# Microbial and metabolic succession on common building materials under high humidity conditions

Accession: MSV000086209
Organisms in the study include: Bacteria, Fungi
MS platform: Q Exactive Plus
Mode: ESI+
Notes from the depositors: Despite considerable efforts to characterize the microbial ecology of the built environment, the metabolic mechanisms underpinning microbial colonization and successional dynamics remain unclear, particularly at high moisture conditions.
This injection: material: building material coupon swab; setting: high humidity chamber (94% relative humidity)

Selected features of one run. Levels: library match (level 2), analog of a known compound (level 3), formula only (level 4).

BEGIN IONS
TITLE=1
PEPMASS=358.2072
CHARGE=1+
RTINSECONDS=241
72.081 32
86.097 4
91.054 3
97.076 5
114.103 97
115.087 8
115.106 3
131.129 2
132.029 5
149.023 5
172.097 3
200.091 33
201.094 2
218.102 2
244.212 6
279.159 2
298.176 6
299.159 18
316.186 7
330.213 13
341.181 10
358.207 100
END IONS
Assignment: 3-[[(2S)-1-(4-carbamimidamidobutylamino)-4-methyl-1-oxopentan-2-yl]carbamoyl]oxirane-2-carboxylic acid, C15H27N5O5, [M+H]+, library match (level 2). SMILES CC(C)CC(N=C(O)C1OC1C(=O)O)C(O)=NCCCCNC(=N)N. Class: Organoheterocyclic compounds > Epoxides.
Peak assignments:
358.207 C15H28N5O5+ precursor
341.181 C15H25N4O5+ loss of NH3
330.213 C14H28N5O4+ loss of CO
316.186 C14H26N3O5+ loss of CH2N2
298.176 C14H24N3O4+ loss of CH4N2O
244.212 C11H26N5O+ loss of C4H2O4
218.102 C9H16NO5+ loss of C6H12N4
200.091 C9H14NO4+ from *C(CC(C)C)N=C(O)C1OC1C(=O)O
131.129 C5H15N4+
115.087 C5H11N2O+
114.103 C5H12N3+ from *CCCCNC(=N)N
97.076 C5H9N2+
86.097 C5H12N+
72.081 C4H10N+

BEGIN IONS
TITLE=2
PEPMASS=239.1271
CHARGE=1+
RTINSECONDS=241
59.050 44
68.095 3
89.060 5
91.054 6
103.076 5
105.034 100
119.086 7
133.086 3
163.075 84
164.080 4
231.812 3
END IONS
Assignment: Ion C13H19O4+, likely [M+H]+ of C13H18O4; structure open. Confidence 0.99.
Candidates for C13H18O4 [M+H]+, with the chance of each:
2-[2-(2-methoxyethoxy)ethoxy]-1-phenylethanone, COCCOCCOCC(=O)c1ccccc1, p=0.14
1-(2-hydroxypropoxy)propan-2-yl benzoate, CC(O)COCC(C)OC(=O)c1ccccc1, p=0.09
other, p=0.77
Peak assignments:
163.075 C10H11O2+ loss of C3H8O2
119.086 C9H11+ loss of C4H8O4
105.034 C7H5O+ loss of C6H14O3
103.076 C5H11O2+ loss of C8H8O2
91.054 C7H7+ loss of C6H12O4
89.060 C4H9O2+ loss of C9H10O2
59.050 C3H7O+ loss of C10H12O3

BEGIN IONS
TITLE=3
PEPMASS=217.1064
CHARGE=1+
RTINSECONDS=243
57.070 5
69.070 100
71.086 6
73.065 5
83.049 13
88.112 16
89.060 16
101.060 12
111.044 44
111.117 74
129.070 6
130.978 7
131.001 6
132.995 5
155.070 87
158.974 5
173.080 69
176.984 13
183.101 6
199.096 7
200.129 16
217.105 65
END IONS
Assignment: Ion C10H17O5+, likely [M+H]+ of C10H16O5; structure open. Confidence 0.87.
Candidates, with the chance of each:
Lactone G (AA-DEG), O=C1CCCCC(=O)OCCOCCO1 as [M+H]+, p=0.30
bis(2-hydroxyethyl) hexanedioate, O=C(CCCCC(=O)OCCO)OCCO as [M+H-H2O]+, p=0.10
6-[2-(2-hydroxyethoxy)ethoxy]-6-oxohexanoic acid, O=C(O)CCCCC(=O)OCCOCCO as [M+H-H2O]+, p=0.03
other, p=0.57
Peak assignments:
217.105 C10H17O5+ precursor
199.096 C10H15O4+ loss of H2O
173.080 C8H13O4+ loss of C2H4O
155.070 C8H11O3+ loss of C2H6O2
111.117 C8H15+ loss of C2H2O5
111.044 C6H7O2+ loss of C4H10O3
101.060 C5H9O2+ loss of C5H8O3
89.060 C4H9O2+ loss of C6H8O3
83.049 C5H7O+ loss of C5H10O4
73.065 C4H9O+ loss of C6H8O4
71.086 C5H11+ loss of C5H6O5
69.070 C5H9+ loss of C5H8O5
57.070 C4H9+ loss of C6H8O5

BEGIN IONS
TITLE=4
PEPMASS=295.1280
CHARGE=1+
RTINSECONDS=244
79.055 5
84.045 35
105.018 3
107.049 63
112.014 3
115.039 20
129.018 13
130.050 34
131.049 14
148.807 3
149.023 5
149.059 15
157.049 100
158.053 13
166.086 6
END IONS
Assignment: Ion C14H19N2O5+, likely [M+H]+ of C14H18N2O5; structure open. Confidence 0.95.
Candidates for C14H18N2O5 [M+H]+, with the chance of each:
NC(CCC(=O)NC(CC(=O)O)c1ccccc1)C(=O)O, p=0.29
Glutamylphenylalanine, NC(CCC(=O)NC(Cc1ccccc1)C(=O)O)C(=O)O, p=0.06
other, p=0.65
Peak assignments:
166.086 C9H12NO2+ loss of C5H7NO3
157.049 C7H9O4+ loss of C7H10N2O
149.059 C9H9O2+ loss of C5H10N2O3
149.023 C8H5O3+ loss of C6H14N2O2
131.049 C9H7O+ loss of C5H12N2O4
130.050 C5H8NO3+ loss of C9H11NO2
129.018 C5H5O4+ loss of C9H14N2O
115.039 C5H7O3+ loss of C9H12N2O2
107.049 C7H7O+ loss of C7H12N2O4
84.045 C4H6NO+
79.055 C6H7+

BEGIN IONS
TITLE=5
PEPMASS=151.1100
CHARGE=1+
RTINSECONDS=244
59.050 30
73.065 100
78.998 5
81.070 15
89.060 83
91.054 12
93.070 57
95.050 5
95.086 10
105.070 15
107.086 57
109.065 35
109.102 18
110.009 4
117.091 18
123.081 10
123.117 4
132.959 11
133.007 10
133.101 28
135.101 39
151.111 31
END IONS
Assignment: The ion is C10H15O+. Confidence 0.92.
Peak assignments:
151.111 C10H15O+ precursor
133.101 C10H13+ loss of H2O
123.117 C9H15+ loss of CO
123.081 C8H11O+ loss of C2H4
109.102 C8H13+ loss of C2H2O
109.065 C7H9O+ loss of C3H6
107.086 C8H11+ loss of C2H4O
105.070 C8H9+ loss of C2H6O
95.086 C7H11+ loss of C3H4O
95.050 C6H7O+ loss of C4H8
93.070 C7H9+ loss of C3H6O
91.054 C7H7+ loss of C3H8O
81.070 C6H9+ loss of C4H6O
73.065 C4H9O+ loss of C6H6
59.050 C3H7O+ loss of C7H8

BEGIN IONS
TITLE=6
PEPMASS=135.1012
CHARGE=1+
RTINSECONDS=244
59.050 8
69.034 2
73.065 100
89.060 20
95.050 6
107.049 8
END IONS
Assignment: The ion is C6H15O3+. Confidence 1.00.
Peak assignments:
89.060 C4H9O2+ loss of C2H6O
73.065 C4H9O+ loss of C2H6O2
59.050 C3H7O+ loss of C3H8O2

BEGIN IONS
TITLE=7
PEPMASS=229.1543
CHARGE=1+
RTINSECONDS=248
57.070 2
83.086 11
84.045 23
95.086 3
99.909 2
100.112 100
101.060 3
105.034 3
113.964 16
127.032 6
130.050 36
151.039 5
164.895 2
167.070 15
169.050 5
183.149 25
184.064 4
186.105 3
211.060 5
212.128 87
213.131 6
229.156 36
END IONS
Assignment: Ion C11H21N2O3+, likely [M+H]+ of C11H20N2O3; structure open. Class: Carboxylic acids and derivatives. Confidence 0.97.
Candidates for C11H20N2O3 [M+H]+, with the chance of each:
2-amino-5-(cyclohexylamino)-5-oxopentanoic acid, NC(CCC(=O)NC1CCCCC1)C(=O)O, p=0.49
other, p=0.51
Peak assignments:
229.156 C11H21N2O3+ precursor
212.128 C11H18NO3+ loss of NH3
183.149 C10H19N2O+ loss of CH2O2
130.050 C5H8NO3+ loss of C6H13N
100.112 C6H14N+ loss of C5H7NO3
84.045 C4H6NO+ loss of C7H15NO2
83.086 C6H11+ loss of C5H10N2O3

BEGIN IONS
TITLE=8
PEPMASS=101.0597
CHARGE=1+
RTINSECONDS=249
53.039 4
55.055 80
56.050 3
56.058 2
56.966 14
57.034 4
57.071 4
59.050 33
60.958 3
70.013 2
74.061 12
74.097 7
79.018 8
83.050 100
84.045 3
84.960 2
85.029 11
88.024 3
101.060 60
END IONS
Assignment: Ion C5H9O2+, likely [M+H]+ of C5H8O2; structure open. Confidence 0.99.
Candidates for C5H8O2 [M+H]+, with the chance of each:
Acetylacetone, CC(=O)CC(C)=O, p=0.35
4-Oxopentanal, CC(=O)CCC=O, p=0.10
Glutaraldehyde, O=CCCCC=O, p=0.09
other, p=0.46
Peak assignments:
101.060 C5H9O2+ precursor
85.029 C4H5O2+ loss of CH4
83.050 C5H7O+ loss of H2O
59.050 C3H7O+ loss of C2H2O
57.034 C3H5O+ loss of C2H4O
55.055 C4H7+ loss of CH2O2
53.039 C4H5+ loss of CH4O2

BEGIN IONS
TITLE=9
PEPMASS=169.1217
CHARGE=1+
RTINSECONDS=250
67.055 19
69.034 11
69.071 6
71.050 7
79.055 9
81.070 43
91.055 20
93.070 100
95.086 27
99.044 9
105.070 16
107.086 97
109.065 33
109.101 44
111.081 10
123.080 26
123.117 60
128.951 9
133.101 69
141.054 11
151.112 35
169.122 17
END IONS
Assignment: The ion is C10H17O2+. Confidence 1.00.
Peak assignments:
169.122 C10H17O2+ precursor
151.112 C10H15O+ loss of H2O
133.101 C10H13+ loss of 2 H2O
123.117 C9H15+ loss of CH2O2
123.080 C8H11O+ loss of C2H6O
111.081 C7H11O+ loss of C3H6O
109.101 C8H13+ loss of C2H4O2
109.065 C7H9O+ loss of C3H8O
107.086 C8H11+ loss of C2H6O2
105.070 C8H9+ loss of C2H8O2
99.044 C5H7O2+ loss of C5H10
95.086 C7H11+ loss of C3H6O2
93.070 C7H9+ loss of C3H8O2
91.055 C7H7+ loss of C3H10O2
81.070 C6H9+ loss of C4H8O2
79.055 C6H7+ loss of C4H10O2
71.050 C4H7O+ loss of C6H10O
69.071 C5H9+ loss of C5H8O2
69.034 C4H5O+ loss of C6H12O
67.055 C5H7+ loss of C5H10O2

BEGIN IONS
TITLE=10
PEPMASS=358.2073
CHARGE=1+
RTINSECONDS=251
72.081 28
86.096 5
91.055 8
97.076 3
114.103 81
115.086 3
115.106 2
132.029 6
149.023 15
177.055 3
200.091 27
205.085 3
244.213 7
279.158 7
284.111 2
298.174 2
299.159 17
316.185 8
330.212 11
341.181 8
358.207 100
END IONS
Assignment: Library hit: 3-[[(2S)-1-(4-carbamimidamidobutylamino)-4-methyl-1-oxopentan-2-yl]carbamoyl]oxirane-2-carboxylic acid; C15H27N5O5; [M+H]+; CC(C)CC(N=C(O)C1OC1C(=O)O)C(O)=NCCCCNC(=N)N.
Peak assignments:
358.207 C15H28N5O5+ precursor
341.181 C15H25N4O5+ loss of NH3
244.213 C11H26N5O+ loss of C4H2O4
200.091 C9H14NO4+ from *C(CC(C)C)N=C(O)C1OC1C(=O)O
115.086 C5H11N2O+
114.103 C5H12N3+ from *CCCCNC(=N)N
97.076 C5H9N2+
86.096 C5H12N+
72.081 C4H10N+

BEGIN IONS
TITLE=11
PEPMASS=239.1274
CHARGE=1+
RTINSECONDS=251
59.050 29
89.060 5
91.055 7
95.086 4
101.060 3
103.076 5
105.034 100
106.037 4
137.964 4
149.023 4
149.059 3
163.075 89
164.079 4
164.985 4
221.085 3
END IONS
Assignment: Ion C13H19O4+, likely [M+H]+ of C13H18O4; structure open. Confidence 0.99.
Candidates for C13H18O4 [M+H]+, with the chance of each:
2-[2-(2-methoxyethoxy)ethoxy]-1-phenylethanone, COCCOCCOCC(=O)c1ccccc1, p=0.14
1-(2-hydroxypropoxy)propan-2-yl benzoate, CC(O)COCC(C)OC(=O)c1ccccc1, p=0.09
other, p=0.77
Peak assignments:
163.075 C10H11O2+ loss of C3H8O2
105.034 C7H5O+ loss of C6H14O3
103.076 C5H11O2+ loss of C8H8O2
91.055 C7H7+ loss of C6H12O4
89.060 C4H9O2+ loss of C9H10O2
59.050 C3H7O+ loss of C10H12O3

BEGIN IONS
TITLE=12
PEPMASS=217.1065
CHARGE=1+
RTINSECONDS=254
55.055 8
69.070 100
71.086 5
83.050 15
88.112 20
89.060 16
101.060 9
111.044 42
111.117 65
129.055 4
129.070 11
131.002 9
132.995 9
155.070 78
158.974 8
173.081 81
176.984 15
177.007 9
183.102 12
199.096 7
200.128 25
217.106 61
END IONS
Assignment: Ion C10H17O5+, likely [M+H]+ of C10H16O5; structure open. Confidence 0.86.
Candidates, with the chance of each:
Lactone G (AA-DEG), O=C1CCCCC(=O)OCCOCCO1 as [M+H]+, p=0.30
bis(2-hydroxyethyl) hexanedioate, O=C(CCCCC(=O)OCCO)OCCO as [M+H-H2O]+, p=0.10
6-[2-(2-hydroxyethoxy)ethoxy]-6-oxohexanoic acid, O=C(O)CCCCC(=O)OCCOCCO as [M+H-H2O]+, p=0.03
other, p=0.57
Peak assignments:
217.106 C10H17O5+ precursor
199.096 C10H15O4+ loss of H2O
173.081 C8H13O4+ loss of C2H4O
155.070 C8H11O3+ loss of C2H6O2
129.055 C6H9O3+ loss of C4H8O2
111.117 C8H15+ loss of C2H2O5
111.044 C6H7O2+ loss of C4H10O3
101.060 C5H9O2+ loss of C5H8O3
89.060 C4H9O2+ loss of C6H8O3
83.050 C5H7O+ loss of C5H10O4
71.086 C5H11+ loss of C5H6O5
69.070 C5H9+ loss of C5H8O5
55.055 C4H7+ loss of C6H10O5

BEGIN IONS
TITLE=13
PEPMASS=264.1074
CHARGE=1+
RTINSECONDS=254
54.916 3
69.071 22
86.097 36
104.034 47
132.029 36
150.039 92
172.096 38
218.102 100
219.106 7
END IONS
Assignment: Ion C10H18NO7+, likely [M+H]+ of C10H17NO7; structure open. Class: Carboxylic acids and derivatives. Confidence 1.00.
Candidates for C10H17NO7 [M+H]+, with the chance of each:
CCC(C)C(NC(=O)C(O)C(O)C(=O)O)C(=O)O (in silico), p=0.19
other, p=0.81
Peak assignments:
218.102 C9H16NO5+ loss of CH2O2
172.096 C8H14NO3+ loss of C2H4O4
150.039 C4H8NO5+ loss of C6H10O2
132.029 C4H6NO4+ loss of C6H12O3
104.034 C3H6NO3+ loss of C7H12O4
86.097 C5H12N+ loss of C5H6O7
69.071 C5H9+ loss of C5H9NO7

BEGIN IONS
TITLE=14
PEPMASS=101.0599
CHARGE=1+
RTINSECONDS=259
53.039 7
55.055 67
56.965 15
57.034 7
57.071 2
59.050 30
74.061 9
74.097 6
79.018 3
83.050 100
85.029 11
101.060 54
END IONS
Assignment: Ion C5H9O2+, likely [M+H]+ of C5H8O2; structure open. Confidence 0.99.
Candidates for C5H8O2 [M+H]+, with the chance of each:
Acetylacetone, CC(=O)CC(C)=O, p=0.35
4-Oxopentanal, CC(=O)CCC=O, p=0.10
Glutaraldehyde, O=CCCCC=O, p=0.09
other, p=0.46
Peak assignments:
101.060 C5H9O2+ precursor
85.029 C4H5O2+ loss of CH4
83.050 C5H7O+ loss of H2O
59.050 C3H7O+ loss of C2H2O
57.034 C3H5O+ loss of C2H4O
55.055 C4H7+ loss of CH2O2
53.039 C4H5+ loss of CH4O2

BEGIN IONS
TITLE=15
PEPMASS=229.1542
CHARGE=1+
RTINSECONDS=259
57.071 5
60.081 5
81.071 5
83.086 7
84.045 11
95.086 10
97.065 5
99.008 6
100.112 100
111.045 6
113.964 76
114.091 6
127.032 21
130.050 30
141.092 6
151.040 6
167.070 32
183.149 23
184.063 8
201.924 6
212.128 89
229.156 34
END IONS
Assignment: Ion C11H21N2O3+, likely [M+H]+ of C11H20N2O3; structure open. Class: Carboxylic acids and derivatives. Confidence 0.95.
Candidates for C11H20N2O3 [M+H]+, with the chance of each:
2-amino-5-(cyclohexylamino)-5-oxopentanoic acid, NC(CCC(=O)NC1CCCCC1)C(=O)O, p=0.39
C=CCCCCNC(=O)CCC(N)C(=O)O (in silico), p=0.04
other, p=0.57
Peak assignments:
229.156 C11H21N2O3+ precursor
212.128 C11H18NO3+ loss of NH3
183.149 C10H19N2O+ loss of CH2O2
130.050 C5H8NO3+ loss of C6H13N
114.091 C6H12NO+ loss of C5H9NO2
111.045 C6H7O2+ loss of C5H14N2O
100.112 C6H14N+ loss of C5H7NO3
99.008 C4H3O3+ loss of C7H18N2
97.065 C6H9O+ loss of C5H12N2O2
95.086 C7H11+ loss of C4H10N2O3
84.045 C4H6NO+ loss of C7H15NO2
83.086 C6H11+ loss of C5H10N2O3
81.071 C6H9+ loss of C5H12N2O3
60.081 C3H10N+ loss of C8H11NO3
57.071 C4H9+ loss of C7H12N2O3

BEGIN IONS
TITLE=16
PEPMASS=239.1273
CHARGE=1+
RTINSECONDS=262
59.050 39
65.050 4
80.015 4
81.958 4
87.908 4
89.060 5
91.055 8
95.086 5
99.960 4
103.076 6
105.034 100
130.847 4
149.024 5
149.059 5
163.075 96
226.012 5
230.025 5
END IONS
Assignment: Ion C13H19O4+, likely [M+H]+ of C13H18O4; structure open. Confidence 0.98.
Candidates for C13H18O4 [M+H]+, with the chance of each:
2-[2-(2-methoxyethoxy)ethoxy]-1-phenylethanone, COCCOCCOCC(=O)c1ccccc1, p=0.14
1-(2-hydroxypropoxy)propan-2-yl benzoate, CC(O)COCC(C)OC(=O)c1ccccc1, p=0.09
other, p=0.77
Peak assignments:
163.075 C10H11O2+ loss of C3H8O2
105.034 C7H5O+ loss of C6H14O3
103.076 C5H11O2+ loss of C8H8O2
95.086 C7H11+ loss of C6H8O4
91.055 C7H7+ loss of C6H12O4
89.060 C4H9O2+ loss of C9H10O2
59.050 C3H7O+ loss of C10H12O3

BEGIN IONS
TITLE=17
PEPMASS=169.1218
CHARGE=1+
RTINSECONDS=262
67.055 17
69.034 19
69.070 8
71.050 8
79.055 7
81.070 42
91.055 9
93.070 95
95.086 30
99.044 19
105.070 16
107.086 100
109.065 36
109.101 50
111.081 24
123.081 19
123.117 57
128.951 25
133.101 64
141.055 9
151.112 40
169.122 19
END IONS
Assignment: The ion is C10H17O2+. Confidence 1.00.
Peak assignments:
169.122 C10H17O2+ precursor
151.112 C10H15O+ loss of H2O
133.101 C10H13+ loss of 2 H2O
123.117 C9H15+ loss of CH2O2
123.081 C8H11O+ loss of C2H6O
111.081 C7H11O+ loss of C3H6O
109.101 C8H13+ loss of C2H4O2
109.065 C7H9O+ loss of C3H8O
107.086 C8H11+ loss of C2H6O2
105.070 C8H9+ loss of C2H8O2
99.044 C5H7O2+ loss of C5H10
95.086 C7H11+ loss of C3H6O2
93.070 C7H9+ loss of C3H8O2
91.055 C7H7+ loss of C3H10O2
81.070 C6H9+ loss of C4H8O2
79.055 C6H7+ loss of C4H10O2
71.050 C4H7O+ loss of C6H10O
69.070 C5H9+ loss of C5H8O2
69.034 C4H5O+ loss of C6H12O
67.055 C5H7+ loss of C5H10O2

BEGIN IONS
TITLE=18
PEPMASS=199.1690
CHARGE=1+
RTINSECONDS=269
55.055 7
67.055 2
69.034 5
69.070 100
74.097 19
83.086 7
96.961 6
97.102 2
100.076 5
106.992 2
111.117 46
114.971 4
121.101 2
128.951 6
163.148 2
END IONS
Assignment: The ion is C12H23O2+. Confidence 1.00.
Peak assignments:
111.117 C8H15+ loss of C4H8O2
83.086 C6H11+ loss of C6H12O2
69.070 C5H9+ loss of C7H14O2
69.034 C4H5O+ loss of C8H18O
55.055 C4H7+ loss of C8H16O2

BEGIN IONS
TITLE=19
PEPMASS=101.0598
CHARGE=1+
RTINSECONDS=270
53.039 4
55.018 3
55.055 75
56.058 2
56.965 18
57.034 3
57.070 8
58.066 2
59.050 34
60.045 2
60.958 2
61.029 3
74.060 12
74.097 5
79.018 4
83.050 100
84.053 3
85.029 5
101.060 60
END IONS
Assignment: Ion C5H9O2+, likely [M+H]+ of C5H8O2; structure open. Confidence 0.99.
Candidates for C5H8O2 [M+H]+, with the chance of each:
Acetylacetone, CC(=O)CC(C)=O, p=0.35
4-Oxopentanal, CC(=O)CCC=O, p=0.10
Glutaraldehyde, O=CCCCC=O, p=0.09
other, p=0.46
Peak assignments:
101.060 C5H9O2+ precursor
85.029 C4H5O2+ loss of CH4
83.050 C5H7O+ loss of H2O
59.050 C3H7O+ loss of C2H2O
57.070 C4H9+ loss of CO2
55.055 C4H7+ loss of CH2O2

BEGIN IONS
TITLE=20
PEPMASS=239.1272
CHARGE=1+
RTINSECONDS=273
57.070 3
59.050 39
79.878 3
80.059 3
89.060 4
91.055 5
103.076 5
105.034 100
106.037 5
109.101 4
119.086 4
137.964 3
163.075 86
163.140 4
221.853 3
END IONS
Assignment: Ion C13H19O4+, likely [M+H]+ of C13H18O4; structure open. Confidence 0.99.
Candidates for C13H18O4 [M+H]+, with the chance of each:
2-[2-(2-methoxyethoxy)ethoxy]-1-phenylethanone, COCCOCCOCC(=O)c1ccccc1, p=0.14
1-(2-hydroxypropoxy)propan-2-yl benzoate, CC(O)COCC(C)OC(=O)c1ccccc1, p=0.09
other, p=0.77
Peak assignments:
163.075 C10H11O2+ loss of C3H8O2
105.034 C7H5O+ loss of C6H14O3
103.076 C5H11O2+ loss of C8H8O2
91.055 C7H7+ loss of C6H12O4
59.050 C3H7O+ loss of C10H12O3

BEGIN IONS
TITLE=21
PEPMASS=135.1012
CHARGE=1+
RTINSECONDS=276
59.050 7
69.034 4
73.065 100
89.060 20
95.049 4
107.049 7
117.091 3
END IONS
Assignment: The ion is C6H15O3+. Class: Organooxygen compounds. Confidence 1.00.
Peak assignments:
89.060 C4H9O2+ loss of C2H6O
73.065 C4H9O+ loss of C2H6O2
69.034 C4H5O+ loss of C2H10O2
59.050 C3H7O+ loss of C3H8O2

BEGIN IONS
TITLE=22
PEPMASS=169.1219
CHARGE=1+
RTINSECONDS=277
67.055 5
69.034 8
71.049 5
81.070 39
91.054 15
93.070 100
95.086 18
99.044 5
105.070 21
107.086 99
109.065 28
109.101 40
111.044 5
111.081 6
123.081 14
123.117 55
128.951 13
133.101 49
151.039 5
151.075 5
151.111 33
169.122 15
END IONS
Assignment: Ion C10H17O2+, likely [M+H]+ of C10H16O2; structure open. Confidence 0.96.
Peak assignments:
169.122 C10H17O2+ precursor
151.111 C10H15O+ loss of H2O
133.101 C10H13+ loss of 2 H2O
123.117 C9H15+ loss of CH2O2
123.081 C8H11O+ loss of C2H6O
111.081 C7H11O+ loss of C3H6O
111.044 C6H7O2+ loss of C4H10
109.101 C8H13+ loss of C2H4O2
109.065 C7H9O+ loss of C3H8O
107.086 C8H11+ loss of C2H6O2
105.070 C8H9+ loss of C2H8O2
99.044 C5H7O2+ loss of C5H10
95.086 C7H11+ loss of C3H6O2
93.070 C7H9+ loss of C3H8O2
91.054 C7H7+ loss of C3H10O2
81.070 C6H9+ loss of C4H8O2
71.049 C4H7O+ loss of C6H10O
69.034 C4H5O+ loss of C6H12O
67.055 C5H7+ loss of C5H10O2

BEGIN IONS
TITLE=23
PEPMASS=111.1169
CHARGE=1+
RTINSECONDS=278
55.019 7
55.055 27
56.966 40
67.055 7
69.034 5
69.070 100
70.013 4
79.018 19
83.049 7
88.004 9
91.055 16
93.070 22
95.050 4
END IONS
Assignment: The ion is C8H15+. Confidence 1.00.
Peak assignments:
69.070 C5H9+ loss of C3H6
67.055 C5H7+ loss of C3H8
55.055 C4H7+ loss of C4H8

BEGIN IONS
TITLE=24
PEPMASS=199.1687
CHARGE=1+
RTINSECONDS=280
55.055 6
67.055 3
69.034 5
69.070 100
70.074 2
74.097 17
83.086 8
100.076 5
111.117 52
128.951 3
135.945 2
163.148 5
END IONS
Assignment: The ion is C12H23O2+. Confidence 1.00.
Peak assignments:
163.148 C12H19+ loss of 2 H2O
111.117 C8H15+ loss of C4H8O2
83.086 C6H11+ loss of C6H12O2
69.070 C5H9+ loss of C7H14O2
69.034 C4H5O+ loss of C8H18O
55.055 C4H7+ loss of C8H16O2

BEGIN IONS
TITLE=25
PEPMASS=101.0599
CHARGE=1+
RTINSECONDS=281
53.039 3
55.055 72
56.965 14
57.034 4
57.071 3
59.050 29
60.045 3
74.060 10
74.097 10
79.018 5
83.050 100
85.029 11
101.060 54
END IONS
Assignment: Ion C5H9O2+, likely [M+H]+ of C5H8O2; structure open. Confidence 0.99.
Candidates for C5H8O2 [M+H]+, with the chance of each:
Acetylacetone, CC(=O)CC(C)=O, p=0.35
4-Oxopentanal, CC(=O)CCC=O, p=0.10
Glutaraldehyde, O=CCCCC=O, p=0.09
other, p=0.46
Peak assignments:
101.060 C5H9O2+ precursor
85.029 C4H5O2+ loss of CH4
83.050 C5H7O+ loss of H2O
59.050 C3H7O+ loss of C2H2O
55.055 C4H7+ loss of CH2O2
